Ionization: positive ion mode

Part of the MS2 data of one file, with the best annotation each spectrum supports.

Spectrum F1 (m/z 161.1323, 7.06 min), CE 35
67.0549	10	C5H7+ loss of C7H10
79.0548	9	C6H7+ loss of C6H10
81.0704	19	C6H9+ loss of C6H8
91.0547	47	C7H7+ loss of C5H10
93.0703	15	C7H9+ loss of C5H8
95.0860	9	C7H11+ loss of C5H6
105.0702	58	C8H9+ loss of C4H8
119.0857	100	C9H11+ loss of C3H6
133.1012	45	C10H13+ loss of C2H4
161.1324	98	C12H17+ (precursor)
Result: Ion formula C12H17+; adduct and structure open. Estimated probability 0.99.

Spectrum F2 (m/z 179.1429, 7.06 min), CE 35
81.0704	38	C6H9+ loss of C6H10O
93.0703	23	C7H9+ loss of C5H10O
95.0859	52	C7H11+ loss of C5H8O
105.0702	19	C8H9+ loss of C4H10O
119.0857	34	C9H11+ loss of C3H8O
123.0805	17	C8H11O+ loss of C4H8
133.1011	16	C10H13+ loss of C2H6O
135.1167	17	C10H15+ loss of C2H4O
161.1323	40	C12H17+ loss of H2O
179.1428	100	C12H19O+ (precursor)
Result: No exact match. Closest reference: 12-Hydroxy lauric acid, O=C(O)CCCCCCCCCCCO ([M+H-2H2O]+ 181.1587), shifted by -2.0157 (-H2). 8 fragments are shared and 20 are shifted. That gives C12H19O+. The link is tentative.

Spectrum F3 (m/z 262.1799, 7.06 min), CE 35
67.0547	8	C5H7+
81.0705	12	C6H9+
91.0546	7	C7H7+
95.0861	15	C7H11+
119.0856	12	C9H11+
120.0807	7	C8H10N+
148.1118	7	C10H14N+
161.1325	15	C12H17+
177.1515	14	C12H19N+•
262.1798	100	C16H24NO2+ (precursor)
Result: Ion formula C16H24NO2+; adduct and structure open. Estimated probability 0.98.

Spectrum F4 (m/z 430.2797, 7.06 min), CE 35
84.0450	6	C4H6NO+
96.0449	8	C5H6NO+
98.0605	7	C5H8NO+
126.0551	20	C6H8NO2+
138.0549	100	C7H8NO2+
144.0655	21	C6H10NO3+
168.0656	10	C8H10NO3+
186.0761	10	C8H12NO4+
Result: Ion formula C22H40NO7+; adduct and structure open. Estimated probability 0.99.
Candidates for C22H41NO8 [M+H-H2O]+, with the chance of each: CCCCCCCCCCCC(O)CC(=O)OC1C(O)C(CO)OC(O)C1NC(C)=O 9%; none of these 91%

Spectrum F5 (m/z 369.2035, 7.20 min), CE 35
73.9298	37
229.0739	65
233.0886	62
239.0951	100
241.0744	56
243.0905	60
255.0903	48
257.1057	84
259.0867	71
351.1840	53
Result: Unassigned.

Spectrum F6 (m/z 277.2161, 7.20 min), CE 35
57.0706	13	C4H9+
81.0704	13	C6H9+
93.0703	17	C7H9+
95.0496	19	C6H7O+
95.0860	10	C7H11+
107.0859	11	C8H11+
151.1117	13	C10H15O+
179.1066	21	C11H15O2+ loss of C7H14
235.1690	100	C15H23O2+ loss of C3H6
277.2161	25	C18H29O2+ (precursor)
Result: Ion formula C18H29O2+; adduct and structure open. Estimated probability 1.00.

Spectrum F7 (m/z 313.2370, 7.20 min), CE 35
57.0707	22	C4H9+
79.0548	13	C6H7+
81.0705	18	C6H9+
85.1017	100	C6H13+
93.0704	15	C7H9+
95.0860	36	C7H11+
107.0859	13	C8H11+
113.0964	87	C7H13O+
121.1014	38	C9H13+
165.1277	13	C11H17O+
Result: Ion formula C18H33O4+; adduct and structure open. Estimated probability 0.99.
Candidates for C18H32O4 [M+H]+, with the chance of each: 10,12-dioxooctadecanoic acid, CCCCCCC(=O)CC(=O)CCCCCCCCC(=O)O 13%; none of these 87%

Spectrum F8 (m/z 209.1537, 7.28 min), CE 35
57.0706	3	C4H9+
107.0858	1	C8H11+
125.0961	2	C8H13O+ loss of C5H8O
135.0804	2	C9H11O+ loss of C4H10O
151.0753	2	C9H11O2+ loss of C4H10
153.0909	3	C9H13O2+ loss of C4H8
179.1064	1	C11H15O2+ loss of C2H6
193.1222	10	C12H17O2+ loss of CH4
194.1300	3	C12H18O2+•
209.1534	100	C13H21O2+ (precursor)
Result: C13H21O2+; most likely C13H20O2 as [M+H]+. No structure assigned. Estimated probability 0.94.
